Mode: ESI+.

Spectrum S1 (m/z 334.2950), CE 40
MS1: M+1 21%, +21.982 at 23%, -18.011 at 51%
	60.0453 1000 (C2H6NO+)
	67.0551 142 (C5H7+)
	81.0710 156 (C6H9+)
	90.0559 93 (C3H8NO2+)
	95.0866 114 (C7H11+)
	110.0253 83
	139.9174 87
	301.7747 101
	316.2843 308
	334.2958 846 (C18H40NO4+ (precursor))
-> Ion C18H40NO4+, likely [M+H]+ of C18H39NO4; structure open. Retention time: 58 s.

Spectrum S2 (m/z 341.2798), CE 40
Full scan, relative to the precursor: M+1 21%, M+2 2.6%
	55.0552 120 (C4H7+)
	57.0709 37
	69.0708 78 (C5H9+)
	81.0709 49 (C6H9+)
	83.0864 189 (C6H11+)
	95.0866 37
	97.0655 26
	97.1021 50 (C7H13+)
	100.1128 405 (C6H14N+)
	107.0865 23
	121.1023 21
	196.1702 26
	198.1855 926 (C12H24NO+)
	216.1962 1000 (C12H26NO2+)
	323.2701 144
	341.2802 315 (C19H37N2O3+ (precursor))
-> Composition C19H37N2O3+; not identified further. Class: Fatty Acyls. Retention time: 49 s.

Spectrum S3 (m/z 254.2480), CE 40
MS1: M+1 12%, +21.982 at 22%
	55.0553 137 (C4H7+)
	56.0505 152 (C3H6N+)
	57.0711 95 (C4H9+)
	67.0553 169 (C5H7+)
	69.0707 98 (C5H9+)
	81.0708 87 (C6H9+)
	83.0865 140 (C6H11+)
	95.0872 70
	194.1166 71
	224.2387 153 (C15H30N+ (loss of CH2O))
	236.2389 87 (C16H30N+ (loss of H2O))
	254.2481 1000 (C16H32NO+ (precursor))
-> Composition C16H32NO+; not identified further. Retention time: 52 s.

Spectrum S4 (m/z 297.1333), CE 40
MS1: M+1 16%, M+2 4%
	69.0344 45 (C4H5O+)
	79.0551 34
	81.0341 26
	83.0499 26
	105.0706 87 (C8H9+)
	107.0860 28
	123.0808 29
	133.0652 1000 (C9H9O+)
	297.1336 28 (C15H21O6+ (precursor))
-> Composition C15H21O6+; not identified further. Retention time: 39 s.

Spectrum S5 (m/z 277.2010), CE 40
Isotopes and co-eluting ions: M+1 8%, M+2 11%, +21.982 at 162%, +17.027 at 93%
	57.0708 470 (C4H9+)
	73.0292 109 (C3H5O2+)
	101.0608 32
	149.0243 27
	171.1382 1000 (C10H19O2+)
-> Ion C14H29O5+, likely [M+H]+ of C14H28O5; structure open. Class: Fatty Acyls. Retention time: 41 s.

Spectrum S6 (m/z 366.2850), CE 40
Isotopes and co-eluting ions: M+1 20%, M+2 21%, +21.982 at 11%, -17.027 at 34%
	57.0344 1000 (C3H5O+)
	59.0501 472 (C3H7O+)
	81.0711 40 (C6H9+)
	88.1128 50
	99.0813 134 (C6H11O+)
	101.0965 41 (C6H13O+)
	115.0758 88 (C6H11O2+)
	117.0916 79 (C6H13O2+)
	157.1228 357 (C9H17O2+)
	175.1332 65 (C9H19O3+)
	301.7942 59
	349.2604 79 (C18H37O6+ (loss of NH3))
-> Ion C18H40NO6+, likely [M+NH4]+ of C18H36O6; structure open. Retention time: 43 s.
Ranked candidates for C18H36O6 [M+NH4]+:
C=CCOCC(C)OCC(C)OCC(C)OCC(C)OCC(C)O, p=38%
C=CCOC(C)COC(C)COC(C)COC(C)COC(C)CO, p=17%
CC1COC(C)COC(C)COC(C)COC(C)COC(C)CO1, p=16%
something else, p=29%

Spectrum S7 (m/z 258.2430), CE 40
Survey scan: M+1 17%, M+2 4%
	55.0552 38
	57.0710 104 (C4H9+)
	58.0661 1000 (C3H8N+)
	66.8864 37
	71.0864 59 (C5H11+)
	76.0766 298 (C3H10NO+)
	93.0583 122
	95.0867 38
	106.0656 402
	155.1635 42
	186.0586 67
	227.2017 282 (C14H27O2+ (loss of CH5N))
	258.2442 223 (C15H32NO2+ (precursor))
-> Ion C15H32NO2+, likely [M+H]+ of C15H31NO2; structure open. Class: Fatty Acyls. Retention time: 51 s.

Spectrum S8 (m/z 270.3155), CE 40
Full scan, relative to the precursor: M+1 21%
	57.0710 74 (C4H9+)
	58.0661 47 (C3H8N+)
	71.0867 46 (C5H11+)
	158.1909 138 (C10H24N+)
	270.3158 1000 (C18H40N+ (precursor))
-> Composition C18H40N+; not identified further. Class: Organonitrogen compounds. Retention time: 54 s.
Ranked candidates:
Dimethyldioctylammonium, CCCCCCCC[N+](C)(C)CCCCCCCC as [M]+, p=40%
N,N-dimethylhexadecan-1-amine, CCCCCCCCCCCCCCCCN(C)C as [M+H]+, p=5%
something else, p=55%

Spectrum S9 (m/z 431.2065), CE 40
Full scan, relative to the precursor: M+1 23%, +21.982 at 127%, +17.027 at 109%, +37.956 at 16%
	69.0345 38
	79.0555 21
	105.0706 82 (C8H9+)
	107.0864 35
	119.0864 26
	123.0814 29
	129.0557 22
	133.0652 1000 (C9H9O+)
	151.0764 39
	279.1225 52
-> Ion C24H31O7+, likely [M+H]+ of C24H30O7; structure open. Class: Benzene and substituted derivatives. Retention time: 45 s.

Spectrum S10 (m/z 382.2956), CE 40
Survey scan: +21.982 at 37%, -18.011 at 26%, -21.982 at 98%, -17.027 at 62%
	67.0550 779 (C5H7+)
	69.0712 576 (C5H9+)
	81.0708 1000 (C6H9+)
	301.8073 818
	329.2469 985
	347.2608 668 (C22H35O3+ (loss of H2O + NH3))
	358.0928 536
-> Composition C22H40NO4+; not identified further. Retention time: 48 s.

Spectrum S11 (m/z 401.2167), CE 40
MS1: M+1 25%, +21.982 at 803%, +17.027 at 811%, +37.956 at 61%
	55.0552 821 (C4H7+)
	73.0658 42 (C4H9O+)
	83.0499 333 (C5H7O+)
	88.1130 45
	101.0604 817 (C5H9O2+)
	111.0446 959 (C6H7O2+)
	129.0550 837 (C6H9O3+)
	147.0654 304 (C6H11O4+)
	183.1015 280
	201.1124 1000 (C10H17O4+)
	255.1584 104
	280.9911 41
	301.7701 44
	301.8030 106
	304.3052 43
	326.8786 43
	329.1607 99 (C16H25O7+ (loss of C4H8O))
	401.2187 144 (C20H33O8+ (precursor))
-> Composition C20H33O8+; not identified further. Class: Carboxylic acids and derivatives. Retention time: 40 s.

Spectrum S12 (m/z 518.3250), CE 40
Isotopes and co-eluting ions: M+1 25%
	60.0817 60 (C3H10N+)
	61.0199 24
	86.0973 295 (C5H12N+)
	104.1076 40 (C5H14NO+)
	125.0003 189 (C2H6O4P+)
	184.0738 1000 (C5H15NO4P+)
	216.2749 26
	269.8715 25
	301.7783 54
	301.8085 36
	390.4216 24
	489.7004 31
	518.3235 37 (C26H49NO7P+ (precursor))
-> Fragments are those of a lysophosphatidylcholine. Mass fits LPC 18:3, C26H48NO7P, as [M+H]+. The chain is known only by its carbons and double bonds. Retention time: 58 s.

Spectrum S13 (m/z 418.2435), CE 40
	55.0552 703 (C4H7+)
	59.0501 60 (C3H7O+)
	73.0656 55 (C4H9O+)
	74.0975 63
	83.0500 182 (C5H7O+)
	88.1130 161
	97.0658 101 (C6H9O+)
	99.0447 68 (C5H7O2+)
	101.0604 719 (C5H9O2+)
	111.0446 917 (C6H7O2+)
	123.0809 67 (C8H11O+)
	129.0551 733 (C6H9O3+)
	147.0653 312 (C6H11O4+)
	183.1027 234 (C10H15O3+)
	201.1125 1000 (C10H17O4+)
	301.7863 95
	329.1602 232
	401.2184 625 (C20H33O8+ (loss of NH3))
-> Composition C20H36NO8+; not identified further. Retention time: 39 s.

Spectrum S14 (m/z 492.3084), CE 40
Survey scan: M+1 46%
	60.0817 103 (C3H10N+)
	78.8843 55
	80.9840 54
	86.0972 247 (C5H12N+)
	104.1073 139 (C5H14NO+)
	125.0005 169 (C2H6O4P+)
	182.0250 58
	184.0736 1000 (C5H15NO4P+)
	232.1917 55 (C12H26NO3+)
	251.7997 59
	301.7925 59
	354.3185 57
-> lysophosphatidylcholine; LPC 16:2; C24H46NO7P; [M+H]+. Retention time: 54 s.

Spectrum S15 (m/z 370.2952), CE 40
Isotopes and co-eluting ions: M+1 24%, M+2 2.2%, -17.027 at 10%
	55.0550 30
	57.0344 31
	60.0818 102 (C3H10N+)
	69.0707 27
	85.0292 1000 (C4H5O2+)
	144.1023 26
	311.2221 43
	370.2956 547 (C21H40NO4+ (precursor))
-> CAR 14:1, C21H39NO4, [M+H]+; acylcarnitine by its class-specific fragments. Retention time: 53 s.

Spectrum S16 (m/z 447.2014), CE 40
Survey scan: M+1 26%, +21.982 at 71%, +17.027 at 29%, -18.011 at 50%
	59.0613 45
	69.0343 21
	71.0074 26
	79.0551 26
	105.0704 90 (C8H9+)
	123.0808 28
	133.0653 1000 (C9H9O+)
	181.1040 25
	213.8470 29
	297.1353 30
	301.7936 85
-> Ion C24H31O8+, likely [M+H]+ of C24H30O8; structure open. Class: Benzene and substituted derivatives. Retention time: 40 s.

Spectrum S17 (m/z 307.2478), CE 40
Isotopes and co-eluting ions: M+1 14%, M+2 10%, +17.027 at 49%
	57.0708 148 (C4H9+)
	59.0501 1000 (C3H7O+)
	69.0344 25
	113.0600 44 (C6H9O2+)
	115.1128 76 (C7H15O+)
	117.0915 39
	128.1661 30
	173.1538 60 (C10H21O2+)
	301.8025 45
-> Ion C16H35O5+, likely [M+H]+ of C16H34O5; structure open. Class: Organooxygen compounds. Retention time: 49 s.
Ranked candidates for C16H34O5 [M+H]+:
CCCCOCC(C)OCC(C)OCC(C)OCC(C)O, p=30%
3-[3-[3-(3-butoxypropoxy)propoxy]propoxy]propan-1-ol, CCCCOCCCOCCCOCCCOCCCO, p=24%
2-[2-[2-(2-butoxypropoxy)propoxy]propoxy]propan-1-ol, CCCCOC(C)COC(C)COC(C)COC(C)CO, p=5%
something else, p=41%

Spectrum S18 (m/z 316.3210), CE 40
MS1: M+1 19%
	57.0708 288 (C4H9+)
	60.0453 166
	69.0706 47 (C5H9+)
	70.0660 99
	71.0863 130 (C5H11+)
	81.0708 37 (C6H9+)
	85.1021 43 (C6H13+)
	88.0766 186
	100.9259 29
	106.0867 197
	156.0281 31
	277.3479 38
	280.2606 32
	301.7903 66
	316.3218 1000 (C19H42NO2+ (precursor))
-> Composition C19H42NO2+; not identified further. Retention time: 59 s.

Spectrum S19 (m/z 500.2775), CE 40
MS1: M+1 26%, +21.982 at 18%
	55.9689 179
	62.9117 174
	67.0552 469 (C5H7+)
	79.0552 478 (C6H7+)
	88.1131 426 (C5H14N+)
	91.0551 289 (C7H7+)
	93.0704 189 (C7H9+)
	95.0866 198 (C7H11+)
	119.0852 220
	287.1112 198
	327.3316 205
	359.2599 1000 (C23H35O3+)
-> Fragments are those of a lysophosphatidylethanolamine. Mass fits LPE 20:5, C25H42NO7P, as [M+H]+. The chain is known only by its carbons and double bonds. Retention time: 55 s.

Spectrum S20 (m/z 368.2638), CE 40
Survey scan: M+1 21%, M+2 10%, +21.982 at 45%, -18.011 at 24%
	59.0501 164 (C3H7O+)
	101.0604 1000 (C5H9O2+)
	113.0607 23
	117.0919 38
	351.2383 33
-> Ion C17H38NO7+, likely [M+NH4]+ of C17H34O7; structure open. Retention time: 35 s.
Ranked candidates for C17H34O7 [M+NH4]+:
CC(=O)OCC(C)OCC(C)OCC(C)OCC(C)OCC(C)O (in silico), p=8%
CC(=O)OCCCOCCCOCCCOCCCOCCCO (in silico), p=5%
CC(=O)OC(C)COC(C)COC(C)COC(C)COC(C)CO (in silico), p=3%
something else, p=84%

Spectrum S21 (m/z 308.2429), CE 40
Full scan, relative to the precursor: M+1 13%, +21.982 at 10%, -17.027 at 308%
	57.0344 1000 (C3H5O+)
	59.0501 537 (C3H7O+)
	73.0478 36
	73.0706 37
	81.0707 49 (C6H9+)
	99.0812 127 (C6H11O+)
	101.0970 32
	115.0760 93 (C6H11O2+)
	117.0916 135 (C6H13O2+)
	129.0738 56
	157.1227 257 (C9H17O2+)
	291.2161 224
	301.8029 127
	304.8888 38
-> Ion C15H34NO5+, likely [M+NH4]+ of C15H30O5; structure open. Retention time: 38 s.
Ranked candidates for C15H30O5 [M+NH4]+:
C=CCOCC(C)OCC(C)OCC(C)OCC(C)O, p=44%
2-[2-[2-(2-prop-2-enoxypropoxy)propoxy]propoxy]propan-1-ol, C=CCOC(C)COC(C)COC(C)COC(C)CO, p=9%
CC1COC(C)COC(C)COC(C)COC(C)CO1 (in silico), p=3%
something else, p=44%

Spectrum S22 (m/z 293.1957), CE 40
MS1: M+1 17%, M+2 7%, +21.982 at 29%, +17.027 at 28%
	59.0501 86 (C3H7O+)
	101.0604 1000 (C5H9O2+)
-> Ion C14H29O6+, likely [M+H]+ of C14H28O6; structure open. Retention time: 32 s.

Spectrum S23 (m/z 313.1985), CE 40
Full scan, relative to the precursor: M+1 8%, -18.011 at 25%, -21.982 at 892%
	57.9730 26
	73.0131 29
	79.0199 27
	91.0551 494 (C7H7+)
	110.9853 31
	130.8828 29
	149.0238 183
	271.1519 58
	301.7860 68
	313.1990 1000 (C15H30NaO5+ (precursor))
-> Ion C15H30NaO5+, likely [M+Na]+ of C15H30O5; structure open. This ion alone may not settle the call. Retention time: 39 s.

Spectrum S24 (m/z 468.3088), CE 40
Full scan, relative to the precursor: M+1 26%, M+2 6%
	60.0816 49 (C3H10N+)
	86.0973 274 (C5H12N+)
	89.0609 29
	104.1082 25
	125.0004 187 (C2H6O4P+)
	184.0737 1000 (C5H15NO4P+)
	468.3105 47 (C22H47NO7P+ (precursor))
-> Lipid: LPC 14:0 (C22H46NO7P, [M+H]+). Branching and the place of the chain on the backbone are not determined. Retention time: 53 s.

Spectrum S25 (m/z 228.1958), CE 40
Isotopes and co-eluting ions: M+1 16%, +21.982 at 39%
	55.0551 400 (C4H7+)
	67.0551 538 (C5H7+)
	69.0708 252 (C5H9+)
	79.0550 73 (C6H7+)
	81.0707 511 (C6H9+)
	83.0863 357 (C6H11+)
	93.0707 119 (C7H9+)
	95.0863 1000 (C7H11+)
	97.1019 204 (C7H13+)
	109.1018 500 (C8H13+)
	111.0810 72 (C7H11O+)
	119.0862 92 (C9H11+)
	133.1016 132 (C10H13+ (loss of C3H13NO2))
	151.1484 70 (C11H19+ (loss of C2H7NO2))
	175.1485 399 (C13H19+ (loss of 2 H2O + NH3))
	193.1591 246 (C13H21O+ (loss of H2O + NH3))
	211.1697 99 (C13H23O2+ (loss of NH3))
	228.1964 140 (C13H26NO2+ (precursor))
-> Composition C13H26NO2+; not identified further. Retention time: 33 s.

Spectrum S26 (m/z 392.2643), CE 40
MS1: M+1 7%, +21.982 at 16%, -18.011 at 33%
	69.0345 101 (C4H5O+)
	88.1133 50
	97.0660 86 (C6H9O+)
	99.0450 87 (C5H7O2+)
	113.0603 1000 (C6H9O2+)
	123.0806 54 (C8H11O+)
	301.7713 48
	301.8071 101
-> Composition C19H38NO7+; not identified further. Retention time: 36 s.
Ranked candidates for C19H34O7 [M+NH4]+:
C=C(C)C(=O)OCCOCCOCCOCCOC(=O)CCCCCC, p=7%
C#CCOCCOCCOCCOCCOCCCC(=O)OC(C)(C)C, p=4%
something else, p=89%

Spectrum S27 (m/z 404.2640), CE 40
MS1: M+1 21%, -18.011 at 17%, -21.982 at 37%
	57.0345 220 (C3H5O+)
	60.0816 179
	74.0973 276
	81.0704 216 (C6H9+)
	88.1128 1000
	95.0863 254 (C7H11+)
	97.0654 446 (C6H9O+)
	99.0448 507 (C5H7O2+)
	102.1284 441
	109.0654 325 (C7H9O+)
	113.0604 237 (C6H9O2+)
	115.0753 224 (C6H11O2+)
	123.0811 415 (C8H11O+)
	157.0856 243
	169.0861 254 (C9H13O3+)
	202.9588 167
	301.8022 364
	404.2611 220
-> Composition C20H38NO7+; not identified further. Retention time: 33 s.

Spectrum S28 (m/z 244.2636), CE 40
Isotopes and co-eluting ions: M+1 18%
	50.0388 42
	51.0559 41
	57.0708 327 (C4H9+)
	62.0610 218 (C2H8NO+)
	71.0865 112 (C5H11+)
	107.9675 50
	226.1805 49
	244.2639 1000 (C15H34NO+ (precursor))
-> Ion C15H34NO+, likely [M+H]+ of C15H33NO; structure open. Retention time: 44 s.
Ranked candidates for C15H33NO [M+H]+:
2-(tridecan-2-ylamino)ethanol, CCCCCCCCCCCC(C)NCCO, p=15%
something else, p=85%

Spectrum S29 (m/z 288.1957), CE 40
	57.0345 590 (C3H5O+)
	57.0708 507 (C4H9+)
	70.0659 403 (C4H8N+)
	71.0499 201 (C4H7O+)
	71.0862 285 (C5H11+)
	88.0764 871 (C4H10NO+)
	90.9774 153
	106.0658 152 (C7H8N+)
	106.0869 1000 (C4H12NO2+)
	125.0964 518 (C8H13O+)
	146.0968 205 (C10H12N+)
	162.1273 180
	164.1066 207
	167.1434 260 (C11H19O+)
	200.1439 813 (C14H18N+ (loss of C4H8O2))
	218.1541 686
	232.1700 163
	288.1973 459 (C18H26NO2+ (precursor))
-> Composition C18H26NO2+; not identified further. Retention time: 48 s.

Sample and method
Species: Homo sapiens
Instrument: Thermo Q Exactive HF hybrid Orbitrap
Sample: material: A549 cells; treatment: mock infection (DMEM only); time: 4 days; strain: A549
Study: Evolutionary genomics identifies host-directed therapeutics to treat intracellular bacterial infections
